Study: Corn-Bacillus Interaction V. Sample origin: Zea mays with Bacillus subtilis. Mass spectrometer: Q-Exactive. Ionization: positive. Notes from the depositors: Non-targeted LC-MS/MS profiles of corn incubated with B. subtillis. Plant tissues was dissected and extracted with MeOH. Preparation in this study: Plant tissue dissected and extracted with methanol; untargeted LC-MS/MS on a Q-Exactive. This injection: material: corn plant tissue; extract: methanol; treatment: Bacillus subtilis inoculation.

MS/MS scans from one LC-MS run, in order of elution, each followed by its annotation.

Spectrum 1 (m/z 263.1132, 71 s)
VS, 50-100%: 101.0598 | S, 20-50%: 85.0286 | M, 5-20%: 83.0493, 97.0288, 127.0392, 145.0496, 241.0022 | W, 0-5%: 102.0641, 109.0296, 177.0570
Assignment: Ion C11H19O7+, likely [M+H]+ of C11H18O7; structure open. Confidence 0.98.
Peak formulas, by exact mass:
83.0493: C5H7O+
85.0286: C4H5O2+
97.0288: C5H5O2+
101.0598: C5H9O2+
127.0392: C6H7O3+
145.0496: C6H9O4+

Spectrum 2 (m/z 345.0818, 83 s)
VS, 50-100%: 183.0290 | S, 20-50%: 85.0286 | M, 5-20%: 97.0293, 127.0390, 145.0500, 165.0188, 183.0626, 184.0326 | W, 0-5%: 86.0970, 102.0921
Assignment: Ion C14H17O10+, likely [M+H]+ of C14H16O10; structure open. Confidence 0.94.
Peak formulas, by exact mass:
85.0286: C4H5O2+
97.0293: C5H5O2+
127.0390: C6H7O3+
145.0500: C6H9O4+
165.0188: C8H5O4+
183.0290: C8H7O5+

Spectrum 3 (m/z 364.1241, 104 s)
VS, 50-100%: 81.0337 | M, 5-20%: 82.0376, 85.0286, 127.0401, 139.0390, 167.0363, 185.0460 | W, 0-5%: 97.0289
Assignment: Ion C14H22NO10+, likely [M+NH4]+ of C14H18O10; structure open. Class: Organooxygen compounds. Confidence 0.92.
Peak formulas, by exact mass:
81.0337: C5H5O+
85.0286: C4H5O2+
127.0401: C6H7O3+
139.0390: C7H7O3+
Candidates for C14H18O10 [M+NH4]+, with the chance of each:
O=C(O)CC(=O)OCC1OC(OCc2ccco2)C(O)C(O)C1O (in silico), p=0.16
something else, p=0.84

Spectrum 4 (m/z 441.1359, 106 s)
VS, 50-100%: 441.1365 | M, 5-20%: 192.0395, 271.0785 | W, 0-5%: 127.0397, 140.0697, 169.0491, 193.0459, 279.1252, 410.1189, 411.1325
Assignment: Ion C18H26NaO11+, likely [M+Na]+ of C18H26O11; structure open. Confidence 0.97.
Peak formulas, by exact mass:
127.0397: C6H7O3+
169.0491: C8H9O4+
192.0395: C8H9NaO4+•
271.0785: C10H16NaO7+
410.1189: C17H23NaO10+•
441.1365: C18H26NaO11+ (precursor)

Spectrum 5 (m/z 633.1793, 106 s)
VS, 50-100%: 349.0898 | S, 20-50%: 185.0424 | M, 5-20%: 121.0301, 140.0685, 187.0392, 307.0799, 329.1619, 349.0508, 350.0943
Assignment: Ion C28H34NaO15+, likely [M+Na]+ of C28H34O15; structure open. Confidence 0.91.
Peak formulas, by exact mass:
185.0424: C6H10NaO5+
187.0392: C11H7O3+
307.0799: C13H16NaO7+
349.0898: C15H18NaO8+

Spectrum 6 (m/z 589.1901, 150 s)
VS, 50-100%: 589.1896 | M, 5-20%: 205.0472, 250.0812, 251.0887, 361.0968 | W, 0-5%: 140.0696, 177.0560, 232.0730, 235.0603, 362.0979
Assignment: Ion C27H34NaO13+, likely [M+Na]+ of C27H34O13; structure open. Confidence 0.99.
Peak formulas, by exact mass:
205.0472: C9H10NaO4+
232.0730: C13H12O4+•
235.0603: C12H11O5+
250.0812: C11H15NaO5+•
251.0887: C11H16NaO5+
361.0968: C11H21O13+
589.1896: C27H34NaO13+ (precursor)
Candidates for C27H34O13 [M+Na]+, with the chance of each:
COc1cc(C=CC(=O)OCC2OC(Oc3c(OC)cc(CC(O)CO)cc3OC)C(O)C(O)C2O)ccc1O (in silico), p=0.14
something else, p=0.86

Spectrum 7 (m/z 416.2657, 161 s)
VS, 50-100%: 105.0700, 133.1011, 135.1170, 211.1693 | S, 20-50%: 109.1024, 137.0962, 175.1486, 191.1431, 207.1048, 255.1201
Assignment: Composition C21H38NO7+; not identified further. Confidence 0.99.
Peak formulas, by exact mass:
105.0700: C8H9+
133.1011: C10H13+
135.1170: C10H15+
137.0962: C9H13O+
175.1486: C13H19+
191.1431: C13H19O+
207.1048: C15H13N+•
211.1693: C13H23O2+

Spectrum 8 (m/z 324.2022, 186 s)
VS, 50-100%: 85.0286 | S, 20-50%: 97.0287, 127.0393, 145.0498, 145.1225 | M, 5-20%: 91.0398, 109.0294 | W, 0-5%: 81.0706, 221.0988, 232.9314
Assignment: Ion C14H30NO7+, likely [M+NH4]+ of C14H26O7; structure open. Confidence 0.99.
Peak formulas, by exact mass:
81.0706: C6H9+
85.0286: C4H5O2+
91.0398: C3H7O3+
97.0287: C5H5O2+
109.0294: C6H5O2+
127.0393: C6H7O3+
145.0498: C6H9O4+
145.1225: C8H17O2+

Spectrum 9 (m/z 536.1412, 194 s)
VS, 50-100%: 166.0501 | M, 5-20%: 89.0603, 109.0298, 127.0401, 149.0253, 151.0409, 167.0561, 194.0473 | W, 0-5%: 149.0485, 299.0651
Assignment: Not annotated.

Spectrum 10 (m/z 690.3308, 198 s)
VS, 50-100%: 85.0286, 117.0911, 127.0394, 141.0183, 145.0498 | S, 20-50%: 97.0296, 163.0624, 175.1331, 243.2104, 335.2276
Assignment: Composition C32H52NO15+; not identified further. Confidence 0.98.
Peak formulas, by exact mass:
85.0286: C4H5O2+
117.0911: C6H13O2+
127.0394: C6H7O3+
141.0183: C6H5O4+
145.0498: C6H9O4+
163.0624: C9H9NO2+•
175.1331: C9H19O3+
243.2104: C18H27+

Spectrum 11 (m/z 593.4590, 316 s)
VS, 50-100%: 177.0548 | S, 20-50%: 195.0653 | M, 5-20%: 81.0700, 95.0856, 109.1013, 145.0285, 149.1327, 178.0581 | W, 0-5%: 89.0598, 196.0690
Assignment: Composition C39H61O4+; not identified further. Class: Steroids and steroid derivatives. Confidence 0.99.
Peak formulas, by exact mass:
81.0700: C6H9+
95.0856: C7H11+
109.1013: C8H13+
145.0285: C9H5O2+
149.1327: C11H17+
177.0548: C10H9O3+
195.0653: C10H11O4+

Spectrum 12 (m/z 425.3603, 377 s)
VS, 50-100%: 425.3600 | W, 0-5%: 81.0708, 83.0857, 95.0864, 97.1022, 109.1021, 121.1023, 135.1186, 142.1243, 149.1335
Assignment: Ion C24H50NaO4+, likely [M+Na]+ of C24H50O4; structure open. Class: Organooxygen compounds. This ion alone may not settle the call. Confidence 0.92.
Peak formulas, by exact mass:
81.0708: C6H9+
83.0857: C6H11+
95.0864: C7H11+
97.1022: C7H13+
109.1021: C8H13+
149.1335: C11H17+
425.3600: C24H50NaO4+ (precursor)
